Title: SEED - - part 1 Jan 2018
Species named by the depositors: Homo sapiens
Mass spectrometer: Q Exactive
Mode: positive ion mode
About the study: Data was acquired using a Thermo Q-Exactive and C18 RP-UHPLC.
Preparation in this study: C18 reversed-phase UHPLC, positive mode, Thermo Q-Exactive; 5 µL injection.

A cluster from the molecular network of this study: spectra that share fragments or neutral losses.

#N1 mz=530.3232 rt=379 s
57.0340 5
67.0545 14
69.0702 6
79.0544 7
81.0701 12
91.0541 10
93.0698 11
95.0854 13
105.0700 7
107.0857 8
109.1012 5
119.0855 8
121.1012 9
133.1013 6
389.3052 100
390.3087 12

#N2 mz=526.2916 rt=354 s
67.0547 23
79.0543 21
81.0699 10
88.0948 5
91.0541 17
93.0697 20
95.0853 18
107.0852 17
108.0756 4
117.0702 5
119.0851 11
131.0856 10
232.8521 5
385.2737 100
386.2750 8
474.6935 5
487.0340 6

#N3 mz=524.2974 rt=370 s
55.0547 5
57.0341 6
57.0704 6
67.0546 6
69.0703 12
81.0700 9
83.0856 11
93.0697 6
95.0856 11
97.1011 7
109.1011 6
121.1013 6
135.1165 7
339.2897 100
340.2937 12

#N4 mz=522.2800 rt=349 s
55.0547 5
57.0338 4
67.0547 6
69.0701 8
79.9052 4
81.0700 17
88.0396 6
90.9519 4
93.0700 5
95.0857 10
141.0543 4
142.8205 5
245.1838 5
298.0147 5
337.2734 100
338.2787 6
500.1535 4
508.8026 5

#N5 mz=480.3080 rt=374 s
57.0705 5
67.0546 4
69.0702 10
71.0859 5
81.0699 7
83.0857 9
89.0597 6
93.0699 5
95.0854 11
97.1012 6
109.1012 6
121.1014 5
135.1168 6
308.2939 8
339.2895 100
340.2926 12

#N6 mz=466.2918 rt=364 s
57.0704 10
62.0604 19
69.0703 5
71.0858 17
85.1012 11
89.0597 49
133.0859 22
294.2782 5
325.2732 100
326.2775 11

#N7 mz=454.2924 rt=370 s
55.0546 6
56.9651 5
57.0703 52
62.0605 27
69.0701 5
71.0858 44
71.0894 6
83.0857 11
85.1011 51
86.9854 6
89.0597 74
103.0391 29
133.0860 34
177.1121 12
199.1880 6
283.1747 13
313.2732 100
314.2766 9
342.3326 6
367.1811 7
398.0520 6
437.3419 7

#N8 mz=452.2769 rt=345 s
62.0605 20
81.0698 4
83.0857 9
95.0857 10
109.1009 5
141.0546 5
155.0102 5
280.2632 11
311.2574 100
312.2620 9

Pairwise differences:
N6 vs N7: delta m/z 11.9994, +C
N5 vs N6: delta m/z 14.0162, +CH2
N3 vs N5: delta m/z 43.9893, +CO2
N1 vs N5: delta m/z 50.0152, +C4H2
N5 vs N8: delta m/z 28.0311, +C2H4
N3 vs N4: delta m/z 2.0173, +H2
N1 vs N2: delta m/z 4.0317, +H4

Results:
N6: Lipid: LPE 17:1 (C22H44NO7P, [M+H]+).
N7: lysophosphatidylethanolamine; LPE 16:0; C21H44NO7P; [M+H]+.
N5: lysophosphatidylethanolamine; LPE 18:1; C23H46NO7P; [M+H]+.
N3: Main product ions: 339.2897 C21H39O3+, 95.0856 C7H11+, 83.0856 C6H11+, 69.0703 C5H9+. Composition C24H47NO9P+; not identified further. Estimated probability 1.00.
N1: [M+H]+ of LPE 22:4, C27H48NO7P (rule-based lipid annotation).
N8: Fragments are those of a lysophosphatidylethanolamine. Mass fits LPE 16:1, C21H42NO7P, as [M+H]+.
N4: Composition C24H45NO9P+; not identified further. Class: Glycerophospholipids.
N2: [M+H]+ of LPE 22:6, C27H44NO7P (rule-based lipid annotation).
